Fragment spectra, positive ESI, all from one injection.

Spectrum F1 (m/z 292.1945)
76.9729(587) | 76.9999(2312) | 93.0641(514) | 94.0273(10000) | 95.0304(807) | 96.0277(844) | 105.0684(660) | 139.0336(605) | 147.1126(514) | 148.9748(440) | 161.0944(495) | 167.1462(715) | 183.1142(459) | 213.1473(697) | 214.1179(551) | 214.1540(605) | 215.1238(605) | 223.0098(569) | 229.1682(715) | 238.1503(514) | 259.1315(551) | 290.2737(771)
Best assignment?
Not annotated. RT = 3.3 min

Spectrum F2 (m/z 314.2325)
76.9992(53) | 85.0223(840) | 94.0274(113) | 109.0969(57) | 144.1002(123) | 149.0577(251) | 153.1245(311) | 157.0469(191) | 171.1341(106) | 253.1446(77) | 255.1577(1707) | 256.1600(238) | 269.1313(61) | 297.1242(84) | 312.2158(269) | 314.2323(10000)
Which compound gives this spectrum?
The ion is C17H32NO4+. Class: Fatty Acyls. Estimated probability 1.00. RT = 3.3 min.
Annotated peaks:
- 94.0274 C5H4NO+
- 144.1002 C7H14NO2+
- 149.0577 C9H9O2+
- 255.1577 C14H23O4+ loss of C3H9N
- 314.2323 precursor

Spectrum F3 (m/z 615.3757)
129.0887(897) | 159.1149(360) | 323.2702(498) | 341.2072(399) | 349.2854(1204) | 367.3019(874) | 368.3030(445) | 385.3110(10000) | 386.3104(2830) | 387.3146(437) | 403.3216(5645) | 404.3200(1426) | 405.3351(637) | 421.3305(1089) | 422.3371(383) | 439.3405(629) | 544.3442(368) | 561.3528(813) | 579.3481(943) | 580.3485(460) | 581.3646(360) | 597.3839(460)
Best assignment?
Likely formula C32H54O11 ([M+H]+, ion C32H55O11+). Class: Steroids and steroid derivatives. Estimated probability 0.94. RT = 3.4 min.
Annotated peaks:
- 129.0887 C7H13O2+
- 323.2702 C24H35+
- 385.3110 C26H41O2+
- 403.3216 C26H43O3+
- 405.3351 C26H45O3+
- 421.3305 C26H45O4+
- 439.3405 C26H47O5+
- 579.3481 C32H51O9+ loss of 2 H2O

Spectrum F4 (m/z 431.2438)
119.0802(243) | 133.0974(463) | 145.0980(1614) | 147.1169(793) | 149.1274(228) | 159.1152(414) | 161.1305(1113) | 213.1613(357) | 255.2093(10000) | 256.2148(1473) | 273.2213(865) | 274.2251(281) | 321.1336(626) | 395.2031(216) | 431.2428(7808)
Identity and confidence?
The ion is C25H35O6+. Class: Steroids and steroid derivatives. Estimated probability 0.98. RT = 3.5 min.
Candidates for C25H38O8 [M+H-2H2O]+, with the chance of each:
- Androsterone glucuronide, CC12CCC3C(CCC4CC(OC5OC(C(=O)O)C(O)C(O)C5O)CCC43C)C1CCC2=O 0.30
- not listed 0.70
Annotated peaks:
- 147.1169 C11H15+
- 159.1152 C12H15+
- 161.1305 C12H17+
- 255.2093 C19H27+
- 273.2213 C19H29O+
- 321.1336 C17H21O6+
- 431.2428 precursor

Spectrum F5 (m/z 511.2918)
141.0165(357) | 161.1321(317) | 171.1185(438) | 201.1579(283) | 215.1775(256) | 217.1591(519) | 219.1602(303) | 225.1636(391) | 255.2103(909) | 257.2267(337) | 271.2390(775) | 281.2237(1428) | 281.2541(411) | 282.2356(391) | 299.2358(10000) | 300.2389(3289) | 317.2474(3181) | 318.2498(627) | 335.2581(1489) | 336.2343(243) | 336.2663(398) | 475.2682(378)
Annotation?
Likely formula C27H42O9 ([M+H]+, ion C27H43O9+). Class: Steroids and steroid derivatives. Estimated probability 0.90. RT = 3.5 min.
Candidates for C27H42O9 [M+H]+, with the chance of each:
- 17alpha-hydroxypregnanolone glucuronide, CC(=O)C1(O)CCC2C3CCC4CC(OC5OC(C(=O)O)C(O)C(O)C5O)CCC4(C)C3CCC21C 0.41
- CC12CCC(O)CC1CCC1C2CCC2(C)C(C(=O)COC3OC(C(=O)O)C(O)C(O)C3O)CCC12 0.06
- not listed 0.53
Annotated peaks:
- 217.1591 C15H21O+
- 255.2103 C19H27+
- 271.2390 C20H31+
- 281.2237 C21H29+
- 299.2358 C21H31O+
- 317.2474 C21H33O2+
- 335.2581 C21H35O3+

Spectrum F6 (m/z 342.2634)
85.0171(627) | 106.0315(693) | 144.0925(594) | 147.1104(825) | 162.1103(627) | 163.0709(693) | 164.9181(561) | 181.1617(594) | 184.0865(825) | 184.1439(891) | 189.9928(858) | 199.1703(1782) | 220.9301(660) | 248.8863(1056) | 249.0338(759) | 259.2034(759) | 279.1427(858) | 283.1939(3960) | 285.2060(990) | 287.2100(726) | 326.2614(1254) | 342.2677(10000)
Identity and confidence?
Unassigned. RT = 3.8 min

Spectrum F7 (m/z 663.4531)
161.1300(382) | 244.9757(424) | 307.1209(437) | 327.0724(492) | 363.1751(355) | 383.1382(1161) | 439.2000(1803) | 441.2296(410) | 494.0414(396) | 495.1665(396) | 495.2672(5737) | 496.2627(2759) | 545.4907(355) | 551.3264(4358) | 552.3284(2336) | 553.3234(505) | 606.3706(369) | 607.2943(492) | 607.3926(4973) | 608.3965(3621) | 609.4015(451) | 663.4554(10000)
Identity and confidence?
[M+H]+ of C42H63O4P. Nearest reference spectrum Tris(2,4-di-tert-butylphenyl)phosphate, CC(C)(C)c1ccc(OP(=O)(Oc2ccc(C(C)(C)C)cc2C(C)(C)C)Oc2ccc(C(C)(C)C)cc2C(C)(C)C)c(C(C)(C)C)c1; the fit is partial, so an isomer is as likely. (Organic acids and derivatives > Organic phosphoric acids and derivatives). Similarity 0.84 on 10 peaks. RT = 6.3 min.
Annotated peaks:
- 383.1382 C22H24O4P+
- 439.2000 C26H32O4P+
- 495.2672 C30H40O4P+
- 551.3264 C34H48O4P+
- 607.3926 C38H56O4P+ loss of C4H8
- 663.4554 precursor

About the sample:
Source: Homo sapiens
Acquired on: maXis
Material: urine
Clinical group: healthy
Study: DrugMetabolism
MassIVE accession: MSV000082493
